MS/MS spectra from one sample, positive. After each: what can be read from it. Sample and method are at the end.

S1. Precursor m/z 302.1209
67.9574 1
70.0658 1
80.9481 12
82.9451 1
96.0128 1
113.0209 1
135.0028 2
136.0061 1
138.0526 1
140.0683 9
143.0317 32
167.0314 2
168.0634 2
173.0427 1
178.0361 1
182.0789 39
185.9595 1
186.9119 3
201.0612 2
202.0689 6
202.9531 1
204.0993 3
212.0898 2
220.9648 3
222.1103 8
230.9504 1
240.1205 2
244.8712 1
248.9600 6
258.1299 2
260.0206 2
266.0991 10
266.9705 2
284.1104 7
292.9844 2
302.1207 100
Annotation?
Ion C11H21NNaO7+, likely [M+Na]+ of C11H21NO7; structure open. Retention 0.3 min.
Chance of each structure for C11H21NO7 [M+Na]+: CC(C)C(NC(C=O)C(O)C(O)C(O)CO)C(=O)O: 0.13; N-(1-deoxy-fructopyranos-1-yl)-valine betaine, CC(C)C(NCC1(O)OCC(O)C(O)C1O)C(=O)O: 0.05; not listed: 0.82
Peaks: 140.0683: C5H11NNaO2+; 143.0317: C4H8NaO4+; 167.0314: C6H8NaO4+; 168.0634: C6H11NNaO3+; 182.0789: C7H13NNaO3+; 202.0689: C6H13NNaO5+; 212.0898: C8H15NNaO4+ (loss of C3H6O3); 222.1103: C10H17NNaO3+ (loss of CH4O4); 240.1205: C10H19NNaO4+ (loss of CH2O3); 284.1104: C11H19NNaO6+ (loss of H2O); 302.1207: C11H21NNaO7+ precursor

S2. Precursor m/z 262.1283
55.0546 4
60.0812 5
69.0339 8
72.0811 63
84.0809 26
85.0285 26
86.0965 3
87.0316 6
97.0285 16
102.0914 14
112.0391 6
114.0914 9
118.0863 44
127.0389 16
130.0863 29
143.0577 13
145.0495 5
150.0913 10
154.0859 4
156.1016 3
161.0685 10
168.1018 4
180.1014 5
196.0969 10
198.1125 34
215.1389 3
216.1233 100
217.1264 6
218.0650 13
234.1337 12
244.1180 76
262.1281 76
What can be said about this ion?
The ion is C11H20NO6+. Class: Carboxylic acids and derivatives. Retention 0.4 min.
Chance of each structure for C11H21NO7 [M+H-H2O]+: N-(1-Deoxy-1-fructosyl)valine, CC(C)C(NCC1(O)OC(CO)C(O)C1O)C(=O)O: 0.16; CC(C)C(NCC(=O)C(O)C(O)C(O)CO)C(=O)O: 0.10; N-(1-deoxy-fructopyranos-1-yl)-valine betaine, CC(C)C(NCC1(O)OCC(O)C(O)C1O)C(=O)O: 0.04; not listed: 0.70
Peaks: 60.0812: C3H10N+; 69.0339: C4H5O+; 72.0811: C4H10N+; 84.0809: C5H10N+; 85.0285: C4H5O2+; 97.0285: C5H5O2+; 102.0914: C5H12NO+; 112.0391: C5H6NO2+; 114.0914: C6H12NO+; 118.0863: C5H12NO2+; 127.0389: C6H7O3+; 130.0863: C6H12NO2+; 145.0495: C6H9O4+; 150.0913: C9H12NO+; 168.1018: C9H14NO2+ (loss of C2H6O4); 180.1014: C10H14NO2+ (loss of CH6O4); 196.0969: C10H14NO3+ (loss of CH6O3); 198.1125: C10H16NO3+ (loss of CH2O2 + H2O); 216.1233: C10H18NO4+ (loss of CH2O2); 218.0650: C8H12NO6+ (loss of C3H8); 234.1337: C10H20NO5+ (loss of CO); 244.1180: C11H18NO5+ (loss of H2O); 262.1281: C11H20NO6+ precursor

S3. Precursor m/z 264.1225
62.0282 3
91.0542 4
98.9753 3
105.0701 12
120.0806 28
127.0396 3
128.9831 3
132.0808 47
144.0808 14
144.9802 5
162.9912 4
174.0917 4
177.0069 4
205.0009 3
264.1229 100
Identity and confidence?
The ion is C14H18NO4+. Retention 0.5 min.
Peaks: 91.0542: C7H7+; 105.0701: C8H9+; 120.0806: C8H10N+; 127.0396: C6H7O3+; 132.0808: C9H10N+; 144.0808: C10H10N+; 174.0917: C11H12NO+ (loss of C3H6O3); 264.1229: C14H18NO4+ precursor

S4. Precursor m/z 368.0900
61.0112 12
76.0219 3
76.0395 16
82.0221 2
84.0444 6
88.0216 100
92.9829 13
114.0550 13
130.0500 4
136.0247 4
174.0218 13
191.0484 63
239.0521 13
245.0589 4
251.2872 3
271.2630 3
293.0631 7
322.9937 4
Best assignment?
Ion C16H19FN3O2S2+; neutral C16H18FN3O2S2, RDBE 9; structure open. Retention 0.6 min.
Peaks: 61.0112: C2H5S+; 76.0395: C2H6NO2+; 84.0444: C4H6NO+; 88.0216: C3H6NS+; 92.9829: C2H5S2+; 114.0550: C5H8NO2+; 239.0521: C15H11OS+

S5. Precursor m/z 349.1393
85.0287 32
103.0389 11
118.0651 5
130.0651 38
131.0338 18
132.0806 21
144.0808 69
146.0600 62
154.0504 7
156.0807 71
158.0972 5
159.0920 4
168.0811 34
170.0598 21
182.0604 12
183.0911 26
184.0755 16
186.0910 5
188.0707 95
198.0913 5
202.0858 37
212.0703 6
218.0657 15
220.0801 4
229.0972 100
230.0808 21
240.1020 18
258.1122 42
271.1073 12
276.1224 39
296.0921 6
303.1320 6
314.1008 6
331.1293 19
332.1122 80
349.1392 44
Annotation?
Ion C17H21N2O6+, likely [M+H]+ of C17H20N2O6; structure open. Retention 0.8 min.
Peaks: 85.0287: C4H5O2+; 103.0389: C4H7O3+; 118.0651: C8H8N+; 130.0651: C9H8N+; 131.0338: C5H7O4+; 132.0806: C9H10N+; 144.0808: C10H10N+; 146.0600: C9H8NO+; 154.0504: C7H8NO3+; 156.0807: C11H10N+; 158.0972: C11H12N+; 159.0920: C10H11N2+; 168.0811: C12H10N+; 170.0598: C11H8NO+; 182.0604: C12H8NO+; 183.0911: C12H11N2+; 184.0755: C12H10NO+; 186.0910: C12H12NO+; 188.0707: C11H10NO2+; 198.0913: C13H12NO+; 202.0858: C12H12NO2+; 212.0703: C13H10NO2+; 218.0657: C8H12NO6+; 229.0972: C13H13N2O2+; 230.0808: C13H12NO3+; 240.1020: C15H14NO2+; 258.1122: C15H16NO3+ (loss of C2H5NO3); 271.1073: C15H15N2O3+ (loss of C2H6O3); 276.1224: C15H18NO4+ (loss of C2H3NO2); 296.0921: C17H14NO4+ (loss of 2 H2O + NH3); 331.1293: C17H19N2O5+ (loss of H2O); 332.1122: C17H18NO6+ (loss of NH3); 349.1392: C17H21N2O6+ precursor

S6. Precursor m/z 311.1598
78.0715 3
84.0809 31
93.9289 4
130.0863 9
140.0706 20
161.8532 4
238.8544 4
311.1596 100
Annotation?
The ion is C15H23N2O5+. Class: Carboxylic acids and derivatives. Retention 0.9 min.
Peaks: 84.0809: C5H10N+; 130.0863: C6H12NO2+; 140.0706: C7H10NO2+; 311.1596: C15H23N2O5+ precursor

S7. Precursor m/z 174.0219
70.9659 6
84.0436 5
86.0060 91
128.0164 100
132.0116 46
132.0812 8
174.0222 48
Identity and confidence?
Ion C6H8NO3S+, likely [M+H]+ of C6H7NO3S; structure open. Retention 1.1 min.
Chance of each structure for C6H7NO3S [M+H]+: CC(=O)C1=NC(C(=O)O)CS1 (in silico): 0.21; 7-oxo-4-thia-1-azabicyclo[3.2.0]heptane-2-carboxylic acid, O=C(O)C1CSC2CC(=O)N21: 0.07; not listed: 0.72
Peaks: 84.0436: C4H6NO+ (loss of C2H2O2S); 86.0060: C3H4NS+ (loss of C3H4O3); 128.0164: C5H6NOS+ (loss of CH2O2); 132.0116: C4H6NO2S+ (loss of C2H2O); 174.0222: C6H8NO3S+ precursor

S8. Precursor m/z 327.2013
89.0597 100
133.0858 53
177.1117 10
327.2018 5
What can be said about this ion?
The ion is C14H31O8+. Class: Organooxygen compounds. Retention 2.2 min.
Peaks: 89.0597: C4H9O2+; 133.0858: C6H13O3+; 177.1117: C8H17O4+; 327.2018: C14H31O8+ precursor

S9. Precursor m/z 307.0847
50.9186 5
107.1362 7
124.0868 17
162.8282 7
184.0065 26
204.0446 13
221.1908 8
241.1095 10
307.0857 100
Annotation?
Ion C13H15N4O3S+, likely [M+H]+ of C13H14N4O3S; structure open. Class: Benzene and substituted derivatives. Retention 2.4 min.
Chance of each structure for C13H14N4O3S [M+H]+: Cc1cc(C)nc(NS(=O)(=O)c2ccc(NC=O)cc2)n1: 0.45; formylsulfamethin, Cc1cc(NS(=O)(=O)c2ccc(NC=O)cc2)nc(C)n1: 0.11; C=Nc1ccc(S(=O)(=O)Nc2nc(C)cc(C)n2)cc1O (in silico): 0.03; not listed: 0.41
Peaks: 124.0868: C6H10N3+; 184.0065: C7H6NO3S+; 204.0446: C6H10N3O3S+; 307.0857: C13H15N4O3S+ precursor

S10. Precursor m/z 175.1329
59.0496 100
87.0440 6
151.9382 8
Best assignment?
Ion C9H19O3+, likely [M+H]+ of C9H18O3; structure open. Retention 2.9 min.
Chance of each structure for C9H18O3 [M+H]+: 2,4,6-Triethyl-1,3,5-trioxane, CCC1OC(CC)OC(CC)O1: 0.26; not listed: 0.74
Peaks: 59.0496: C3H7O+; 87.0440: C4H7O2+ (loss of C5H12O)

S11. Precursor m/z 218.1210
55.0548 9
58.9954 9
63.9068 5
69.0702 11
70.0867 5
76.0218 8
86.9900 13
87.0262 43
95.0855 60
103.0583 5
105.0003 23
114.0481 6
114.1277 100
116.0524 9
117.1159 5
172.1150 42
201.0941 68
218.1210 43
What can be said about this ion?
Ion C10H20NO2S+, likely [M+H]+ of C10H19NO2S; structure open. Class: Carboxylic acids and derivatives. Retention 3.4 min.
Chance of each structure for C10H19NO2S [M+H]+: 2-hexyl-1,3-thiazolidine-4-carboxylic acid, CCCCCCC1NC(C(=O)O)CS1: 0.38; not listed: 0.62
Peaks: 55.0548: C4H7+; 58.9954: C2H3S+; 69.0702: C5H9+; 76.0218: C2H6NS+; 86.9900: C3H3OS+; 87.0262: C4H7S+; 95.0855: C7H11+; 103.0583: C5H11S+; 105.0003: C3H5O2S+; 114.1277: C7H16N+; 116.0524: C5H10NS+; 172.1150: C9H18NS+ (loss of CH2O2); 201.0941: C10H17O2S+ (loss of NH3); 218.1210: C10H20NO2S+ precursor

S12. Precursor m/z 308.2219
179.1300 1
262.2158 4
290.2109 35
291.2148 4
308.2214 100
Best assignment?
Ion C18H30NO3+, likely [M+H]+ of C18H29NO3; structure open. Retention 3.9 min.
Chance of each structure for C18H29NO3 [M+H]+: 1-hydroxy-12-(5-hydroxy-6-methylpyridin-2-yl)dodecan-6-one, Cc1nc(CCCCCCC(=O)CCCCCO)ccc1O: 0.06; 12-(4-hydroxyanilino)dodecanoic acid, O=C(O)CCCCCCCCCCCNc1ccc(O)cc1: 0.04; O=C(O)CC1(CN2CC3(CCCCC3)CC2=O)CCCCC1: 0.03; not listed: 0.87
Peaks: 262.2158: C17H28NO+ (loss of CH2O2); 290.2109: C18H28NO2+ (loss of H2O); 308.2214: C18H30NO3+ precursor

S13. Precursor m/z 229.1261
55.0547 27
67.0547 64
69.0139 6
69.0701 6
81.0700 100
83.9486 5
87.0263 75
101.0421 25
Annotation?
The ion is C12H21O2S+. Retention 4.4 min.
Peaks: 55.0547: C4H7+; 67.0547: C5H7+; 69.0701: C5H9+; 81.0700: C6H9+; 87.0263: C4H7S+; 101.0421: C5H9S+

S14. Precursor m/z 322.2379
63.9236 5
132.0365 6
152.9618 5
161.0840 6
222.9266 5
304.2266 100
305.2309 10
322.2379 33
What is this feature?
The ion is C19H32NO3+. Retention 4.4 min.
Chance of each structure for C19H31NO3 [M+H]+: CCCCCCCCC1CCC(O)c2[nH]c(C)c(OC)c(=O)c21: 0.11; CCCCCCCCC1CCCc2[nH]c(CO)c(OC)c(=O)c21: 0.05; not listed: 0.84
Peaks: 304.2266: C19H30NO2+ (loss of H2O); 322.2379: C19H32NO3+ precursor

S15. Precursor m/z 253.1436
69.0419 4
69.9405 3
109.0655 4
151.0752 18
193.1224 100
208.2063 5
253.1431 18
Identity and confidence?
Ion C14H21O4+, likely [M+H]+ of C14H20O4; structure open. Retention 5.0 min.
Peaks: 151.0752: C9H11O2+; 193.1224: C12H17O2+ (loss of C2H4O2); 253.1431: C14H21O4+ precursor

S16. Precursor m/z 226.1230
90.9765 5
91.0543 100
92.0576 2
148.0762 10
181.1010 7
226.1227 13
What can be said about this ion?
Ion C15H16NO+, likely [M+H]+ of C15H15NO; structure open. Retention 5.0 min.
Chance of each structure for C15H15NO [M+H]+: N,N-dibenzylformamide, O=CN(Cc1ccccc1)Cc1ccccc1: 0.35; N-Benzyl-2-phenylacetamide, O=C(Cc1ccccc1)NCc1ccccc1: 0.12; not listed: 0.53
Peaks: 91.0543: C7H7+; 148.0762: C9H10NO+ (loss of C6H6); 181.1010: C14H13+ (loss of CH3NO); 226.1227: C15H16NO+ precursor

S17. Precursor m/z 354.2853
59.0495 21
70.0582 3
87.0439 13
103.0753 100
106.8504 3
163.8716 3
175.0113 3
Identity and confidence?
Ion C17H40NO6+, likely [M+NH4]+ of C17H36O6; structure open. Class: Organooxygen compounds. Retention 5.7 min.
Chance of each structure for C17H36O6 [M+NH4]+: CCCCOCCOCCOCOCCOCCOCCCC: 0.42; not listed: 0.58
Peaks: 59.0495: C3H7O+; 87.0439: C4H7O2+; 103.0753: C5H11O2+

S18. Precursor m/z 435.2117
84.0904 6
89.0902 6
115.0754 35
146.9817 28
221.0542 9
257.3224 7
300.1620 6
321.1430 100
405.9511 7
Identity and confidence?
Ion C18H37NaO8P+, likely [M+Na]+ of C18H37O8P; structure open. Class: Organic phosphoric acids and derivatives. Retention 6.2 min.
Chance of each structure for C18H37O8P [M+Na]+: bis(2-butoxyethyl) 2-(4-oxobutoxy)ethyl phosphate, CCCCOCCOP(=O)(OCCOCCCC)OCCOCCCC=O: 0.11; CCCCOCCOP(=O)(OCCOCCCC)OCCOC(=O)CCC (in silico): 0.08; CCCCOCCOP(=O)(OCCOCCCC)OCCOC(=O)C(C)C (in silico): 0.03; not listed: 0.78
Peaks: 115.0754: C6H11O2+; 146.9817: C2H5NaO4P+; 221.0542: C6H15NaO5P+; 321.1430: C12H27NaO6P+

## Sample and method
Species: Mus musculus
MS platform: Q Exactive
Setting: chronic disruption of rhythms
Treatment: vehicle (borate-buffered saline)
Method: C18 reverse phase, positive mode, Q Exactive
Time: day 64
Latitude and longitude as deposited: 40.10 N, 107.25 W
Material: blood plasma
Social defeat: yes
Strain: C57BL/6N
Study: ONR Primary - plasma
Tags: GNPS, sleep, metabolomics
